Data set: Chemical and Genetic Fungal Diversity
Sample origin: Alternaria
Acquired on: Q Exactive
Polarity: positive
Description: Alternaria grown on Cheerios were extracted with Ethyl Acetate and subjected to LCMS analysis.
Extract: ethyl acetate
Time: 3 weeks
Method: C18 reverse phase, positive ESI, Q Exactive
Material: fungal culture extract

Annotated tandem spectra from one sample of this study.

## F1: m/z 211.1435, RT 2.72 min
strong (>30%): 70.0650 [C4H8N+] 211.1438 [C11H19N2O2+ (precursor)]
medium (5-30%): 57.0701 [C4H9+] 86.0962 [C5H12N+] 137.0595 [C8H9O2+] 165.0542 170.0808 183.1488 [C10H19N2O+] 193.0493
weak (<5%): 81.0697 [C6H9+] 85.0646 [C5H9O+] 94.0649 [C6H8N+] 98.0598 [C5H8NO+] 114.0911 [C6H12NO+] 119.0600 128.0340 138.1275 [C9H16N+] 140.0338 156.0652 193.1215 194.0804 194.1160
-> Ion C11H19N2O2+, likely [M+H]+ of C11H18N2O2; structure open. Class: Carboxylic acids and derivatives. Confidence 0.94.
Structure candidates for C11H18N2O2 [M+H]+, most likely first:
  Cyclo(proline-leucine), CC(C)CC1NC(=O)C2CCCN2C1=O, p=0.29
  CC(C)CC1C(=O)NC2CCCN2C1=O, p=0.04
  other, p=0.67

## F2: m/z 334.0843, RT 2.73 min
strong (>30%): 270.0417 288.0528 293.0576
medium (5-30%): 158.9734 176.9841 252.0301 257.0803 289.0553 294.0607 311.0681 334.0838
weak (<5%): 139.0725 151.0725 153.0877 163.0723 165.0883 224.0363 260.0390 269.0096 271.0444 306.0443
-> Unassigned.

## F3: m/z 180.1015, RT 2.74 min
strong (>30%): 80.0493 [C5H6N+] 180.1015 [C10H14NO2+ (precursor)]
medium (5-30%): 55.0544 [C4H7+] 56.9650 57.0701 [C4H9+] 83.0490 [C5H7O+] 93.0697 [C7H9+] 101.0595 [C5H9O2+] 120.0442 [C7H6NO+] 121.0645 [C8H9O+] 135.0803 [C9H11O+] 150.0910 [C9H12NO+] 163.0748 [C10H11O2+]
weak (<5%): 94.0649 [C6H8N+] 107.0853 [C8H11+] 120.0805 [C8H10N+] 123.0438 [C7H7O2+] 133.0645 [C9H9O+] 134.0962 [C9H12N+] 157.0569 157.9924 161.0594
-> Ion formula C10H14NO2+; adduct and structure open. Confidence 0.99.

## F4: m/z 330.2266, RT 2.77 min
strong (>30%): 116.1067 [C6H14NO+]
medium (5-30%): 76.0756 [C3H10NO+] 81.0697 [C6H9+] 115.0387 [C5H7O3+] 123.1165 [C9H15+] 330.2266 [C17H32NO5+ (precursor)]
weak (<5%): 84.0806 [C5H10N+] 117.1101 142.1223 [C8H16NO+]
-> Ion C17H32NO5+, likely [M+H]+ of C17H31NO5; structure open. Class: Fatty Acyls. Confidence 0.97.
Structure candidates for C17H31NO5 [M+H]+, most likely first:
  COCCN1C(C)(C)CC(OC(=O)CCCC(=O)O)CC1(C)C (in silico), p=0.09
  COCCN1C(C)(C)CC(OC(=O)CCC(=O)OC)CC1(C)C (in silico), p=0.06
  other, p=0.85

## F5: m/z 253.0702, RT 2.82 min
strong (>30%): 151.0386 [C8H7O3+] 235.0596 [C12H11O5+]
medium (5-30%): 69.0698 [C5H9+] 86.0962 115.0751 161.0594 [C10H9O2+] 167.0700 [C9H11O3+] 193.0492 [C10H9O4+] 211.1436 212.1472 236.0630 236.0912
weak (<5%): 93.0698 97.0645 98.0599 125.0594 149.0594 177.0544 [C10H9O3+] 191.0690 212.1274 216.1214 253.0698 [C12H13O6+ (precursor)]
-> Formula C12H12O6 ([M+H]+), rings plus double bonds: 7. No structure assigned.

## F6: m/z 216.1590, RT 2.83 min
strong (>30%): 62.0601 [C2H8NO+] 198.1484 [C11H20NO2+]
medium (5-30%): 67.0542 [C5H7+] 109.1010 [C8H13+] 154.1223 [C9H16NO+] 155.1258 158.0586 173.1168 [C9H17O3+] 199.1325 [C11H19O3+] 216.1590 [C11H22NO3+ (precursor)]
weak (<5%): 95.0853 119.0853 137.0958 155.1065 159.0648 172.1329 199.1511
-> Ion C11H22NO3+, likely [M+H]+ of C11H21NO3; structure open. Class: Organonitrogen compounds. Confidence 0.97.
Structure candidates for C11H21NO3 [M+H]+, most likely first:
  O=CCCCCCCCC(=O)NCCO (in silico), p=0.11
  CC(=O)CCCCCCC(=O)NCCO (in silico), p=0.07
  other, p=0.82

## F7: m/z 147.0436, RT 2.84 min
strong (>30%): 119.0489 [C8H7O+] 147.0438 [C9H7O2+ (precursor)]
medium (5-30%): 91.0540 [C7H7+] 118.0648 120.0442
weak (<5%): 92.0492 92.0573 103.0540 [C8H7+] 105.0697 119.0851 120.0523 123.9639 124.0147 130.0284
-> Ion formula C9H7O2+; adduct and structure open. Confidence 1.00.

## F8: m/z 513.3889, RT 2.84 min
strong (>30%): 116.1067 [C6H14NO+]
medium (5-30%): 84.0807 [C5H10N+] 123.1167 [C9H15+] 142.1226 [C8H16NO+] 513.3883 [C28H53N2O6+ (precursor)]
weak (<5%): 81.0698 [C6H9+] 117.1102 198.1856 [C12H24NO+]
-> Ion formula C28H53N2O6+; adduct and structure open. Confidence 0.99.

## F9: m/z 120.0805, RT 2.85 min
strong (>30%): 92.0493 [C6H6N+] 120.0805 [C8H10N+ (precursor)]
medium (5-30%): 93.0697 [C7H9+] 103.0540 [C8H7+]
weak (<5%): 65.0386 [C5H5+] 79.0541 91.0540 [C7H7+] 93.0526 95.0489 104.0572 110.0598
-> Ion formula C8H10N+; adduct and structure open. Confidence 1.00.

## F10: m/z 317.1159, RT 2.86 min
strong (>30%): 156.1016 [C8H14NO2+] 188.0736 [C8H14NO2S+] 229.0999 [C10H17N2O2S+] 272.0801 275.1055 [C11H19N2O4S+]
medium (5-30%): 86.0599 [C4H8NO+] 88.0391 [C3H6NO2+] 102.0912 [C5H12NO+] 112.0390 [C5H6NO2+] 116.1068 [C6H14NO+] 123.1167 [C9H15+] 130.0495 [C5H8NO3+] 154.0859 [C8H12NO2+] 186.0580 [C8H12NO2S+] 216.1225 [C10H18NO4+] 254.0692 258.0787 [C11H16NO4S+] 271.1104 [C12H19N2O3S+] 290.0905 295.0949 299.1042 317.1155 [C13H21N2O5S+ (precursor)]
-> Ion C13H21N2O5S+, likely [M+H]+ of C13H20N2O5S; structure open. Class: Carboxylic acids and derivatives. Confidence 0.93.

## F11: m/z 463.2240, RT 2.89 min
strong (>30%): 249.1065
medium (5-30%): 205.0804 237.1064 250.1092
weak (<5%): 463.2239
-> Not annotated.

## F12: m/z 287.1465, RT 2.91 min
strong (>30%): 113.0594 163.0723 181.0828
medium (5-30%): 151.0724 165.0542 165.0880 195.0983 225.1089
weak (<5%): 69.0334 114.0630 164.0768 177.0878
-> No annotation.

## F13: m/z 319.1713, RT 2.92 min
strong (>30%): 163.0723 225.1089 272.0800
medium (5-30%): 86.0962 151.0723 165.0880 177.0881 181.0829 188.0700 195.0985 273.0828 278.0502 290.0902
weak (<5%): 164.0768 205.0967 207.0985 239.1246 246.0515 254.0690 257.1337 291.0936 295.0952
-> No confident match or formula.

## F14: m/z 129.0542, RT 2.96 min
strong (>30%): 59.0493 [C3H7O+] 101.0595 [C5H9O2+]
medium (5-30%): 55.0544 [C4H7+] 69.0698 82.0650 83.0493 [C5H7O+] 83.0853 84.0443 97.0075 111.0440 [C6H7O2+] 129.0548 [C6H9O3+ (precursor)]
weak (<5%): 60.0526 84.0806 86.0599 86.0961 100.0754 102.0630 110.0601 111.0802 120.0232
-> Ion formula C6H9O3+; adduct and structure open. Confidence 1.00.
Structure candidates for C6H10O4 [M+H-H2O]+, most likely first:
  Monomethyl glutaric acid, COC(=O)CCCC(=O)O, p=0.16
  2,2-Dimethylsuccinic acid, CC(C)(CC(=O)O)C(=O)O, p=0.08
  adipic acid, O=C(O)CCCCC(=O)O, p=0.05
  2-Methylglutaric acid, CC(CCC(=O)O)C(=O)O, p=0.04
  2,3-dimethylsuccinic acid, CC(C(=O)O)C(C)C(=O)O, p=0.03
  other, p=0.64

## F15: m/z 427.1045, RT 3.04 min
strong (>30%): 95.0853 [C7H11+] 123.0801 [C8H11O+] 193.0492 [C10H9O4+] 259.0628 [C11H15O5S+] 291.1219 [C16H19O5+]
medium (5-30%): 67.0542 [C5H7+] 79.0541 [C6H7+] 81.0697 [C6H9+] 113.0416 [C6H9S+] 123.0438 [C7H7O2+] 131.0522 [C6H11OS+] 151.0386 [C8H7O3+] 167.0334 [C8H7O4+] 169.0491 [C8H9O4+] 195.0286 [C9H7O5+] 205.0490 [C11H9O4+] 233.0439 [C12H9O5+] 261.0389 [C13H9O6+] 273.1116 [C16H17O4+] 279.0491 [C13H11O7+] 409.0946 [C19H21O8S+] 427.1061 [C19H23O9S+ (precursor)]
-> Ion formula C19H23O9S+; adduct and structure open. Class: Macrolides and analogues. Confidence 0.99.

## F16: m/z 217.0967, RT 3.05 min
strong (>30%): 100.0391 [C4H6NO2+] 118.0648 [C8H8N+] 175.0863 [C10H11N2O+]
medium (5-30%): 72.0443 [C3H6NO+] 130.0649 [C9H8N+] 157.0757 [C10H9N2+] 158.0596 [C10H8NO+] 171.0911 [C11H11N2+] 176.9715 189.0542 194.9819 199.0865 [C12H11N2O+] 207.0647
weak (<5%): 101.0423 105.0697 128.9504 133.0646 146.9608 159.0639 161.0596 176.0901 189.0892
-> Ion formula C12H13N2O2+; adduct and structure open. Class: Indoles and derivatives. Confidence 1.00.

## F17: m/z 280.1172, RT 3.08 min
strong (>30%): 67.0542 [C5H7+] 81.0697 [C6H9+] 95.0853 [C7H11+] 109.1009 [C8H13+] 123.1165 [C9H15+] 149.0229 [C8H5O3+] 161.0592 [C10H9O2+] 179.0699 [C10H11O3+] 191.0701 [C11H11O3+] 217.0852 [C13H13O3+] 219.0649 [C12H11O4+] 243.0645 245.0804 [C14H13O4+] 258.0911 261.0754
medium (5-30%): 69.0698 [C5H9+] 105.0698 [C8H9+] 120.0805 133.0646 [C9H9O+] 176.0701 [C10H10NO2+] 177.0537 [C10H9O3+] 208.0964 [C11H14NO3+]
-> Ion formula C14H18NO5+; adduct and structure open. Confidence 0.99.

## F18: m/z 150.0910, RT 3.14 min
strong (>30%): 150.0910 [C9H12NO+ (precursor)]
medium (5-30%): 105.0697 [C8H9+] 106.0649 [C7H8N+] 122.0962 [C8H12N+] 133.1009
weak (<5%): 67.0542 [C5H7+] 79.0541 [C6H7+] 80.0493 [C5H6N+] 81.0697 [C6H9+] 83.0489 [C5H7O+] 84.0555 87.0038 91.0540 [C7H7+] 93.0697 [C7H9+] 95.0489 [C6H7O+] 95.0853 [C7H11+] 107.0852 [C8H11+] 109.0646 [C7H9O+] 123.0439 123.0801 [C8H11O+] 132.0805 [C9H10N+] 133.0645 [C9H9O+]
-> Ion formula C9H12NO+; adduct and structure open. Confidence 0.99.

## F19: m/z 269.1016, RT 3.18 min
strong (>30%): 221.0802 [C12H13O4+] 233.0802 [C13H13O4+]
medium (5-30%): 172.0058 177.0903 [C11H13O2+] 191.0696 [C11H11O3+] 205.0853 [C12H13O3+] 207.1009 [C12H15O3+] 223.0530 234.0837 251.0907 [C13H15O5+] 252.0649
weak (<5%): 136.0615 151.0750 163.0742 165.0905 179.1063 189.0903 [C12H13O2+] 193.0852 224.1272 251.1268
-> Ion C13H17O6+, likely [M+H]+ of C13H16O6; structure open. Confidence 0.98.

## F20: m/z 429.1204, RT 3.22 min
strong (>30%): 81.0697 [C6H9+] 95.0853 [C7H11+] 123.0802 [C8H11O+] 167.0334 [C8H7O4+] 169.0491 [C8H9O4+] 193.0492 [C10H9O4+] 195.0285 [C9H7O5+] 215.1172 291.1221 [C16H19O5+]
medium (5-30%): 81.0334 [C5H5O+] 123.0438 [C7H7O2+] 124.0838 139.0725 141.0907 [C8H13O2+] 151.0388 [C8H7O3+] 151.0727 156.0805 173.1067 205.0493 [C11H9O4+] 245.1175 [C15H17O3+] 273.1111 [C16H17O4+] 292.1262
-> Ion C19H25O9S+, likely [M+H]+ of C19H24O9S; structure open. Class: Macrolides and analogues. Confidence 0.97.
